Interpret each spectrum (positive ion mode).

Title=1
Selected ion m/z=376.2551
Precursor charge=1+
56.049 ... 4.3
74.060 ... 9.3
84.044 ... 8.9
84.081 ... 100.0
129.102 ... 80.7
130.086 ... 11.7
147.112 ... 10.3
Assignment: Likely formula C16H33N5O5 ([M+H]+, ion C16H34N5O5+). Confidence 0.99. Retention time: 17.3 min. CE 50.
Fragment ions: m/z 147.112 C6H15N2O2+; m/z 130.086 C6H12NO2+; m/z 129.102 C6H13N2O+; m/z 84.081 C5H10N+; m/z 84.044 C4H6NO+; m/z 74.060 C3H8NO+; m/z 56.049 C3H6N+
Structure candidates for C16H33N5O5 [M+H]+, most likely first: lysylthreonyllysine, CC(O)C(NC(=O)C(N)CCCCN)C(=O)NC(CCCCN)C(=O)O 21%; threonyllysyllysine, CC(O)C(N)C(=O)NC(CCCCN)C(=O)NC(CCCCN)C(=O)O 6%; something else 73%

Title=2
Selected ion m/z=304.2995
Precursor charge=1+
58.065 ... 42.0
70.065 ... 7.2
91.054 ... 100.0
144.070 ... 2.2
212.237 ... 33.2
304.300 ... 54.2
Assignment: The ion is C21H38N+. Class: Benzene and substituted derivatives. Confidence 1.00. Retention time: 17.3 min. CE 50.
Fragment ions: m/z 304.300 C21H38N+ (precursor); m/z 212.237 C14H30N+; m/z 91.054 C7H7+; m/z 70.065 C4H8N+; m/z 58.065 C3H8N+

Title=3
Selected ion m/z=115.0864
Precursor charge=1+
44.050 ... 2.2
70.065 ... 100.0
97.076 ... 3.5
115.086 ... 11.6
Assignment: The ion is C5H11N2O+. Class: Carboxylic acids and derivatives. Confidence 1.00. Retention time: 17.3 min. CE 50.
Fragment ions: m/z 115.086 C5H11N2O+ (precursor); m/z 70.065 C4H8N+
Structure candidates, most likely first: 3-aminopiperidin-2-one, NC1CCCNC1=O as [M+H]+ 22%; Ornithine, NCCCC(N)C(=O)O as [M+H-H2O]+ 16%; prolinamide, NC(=O)C1CCCN1 as [M+H]+ 4%; something else 58%

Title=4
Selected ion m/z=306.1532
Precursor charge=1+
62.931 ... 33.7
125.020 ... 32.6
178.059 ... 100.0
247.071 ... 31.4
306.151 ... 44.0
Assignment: Likely formula C12H21N5O3 ([M+Na]+, ion C12H21N5NaO3+). Class: Carboxylic acids and derivatives. This ion alone may not settle the call. Confidence 0.92. Retention time: 17.3 min. CE 50.
Fragment ions: m/z 306.151 C12H21N5NaO3+ (precursor); m/z 178.059 C6H9N3NaO2+; m/z 125.020 C4H6NaO3+

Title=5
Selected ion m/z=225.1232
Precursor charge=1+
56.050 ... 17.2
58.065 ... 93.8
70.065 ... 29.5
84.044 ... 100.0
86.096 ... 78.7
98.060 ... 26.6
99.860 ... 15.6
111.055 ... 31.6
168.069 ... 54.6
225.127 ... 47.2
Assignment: The ion is C11H17N2O3+. Confidence 0.99. Retention time: 17.3 min. CE 50.
Fragment ions: m/z 111.055 C5H7N2O+; m/z 98.060 C5H8NO+; m/z 86.096 C5H12N+; m/z 84.044 C4H6NO+; m/z 70.065 C4H8N+; m/z 58.065 C3H8N+; m/z 56.050 C3H6N+

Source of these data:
Instrument: Thermo Orbitrap Exploris 240
Run type: pooled QC
Sample metadata: material: Bacterial cells
Dataset: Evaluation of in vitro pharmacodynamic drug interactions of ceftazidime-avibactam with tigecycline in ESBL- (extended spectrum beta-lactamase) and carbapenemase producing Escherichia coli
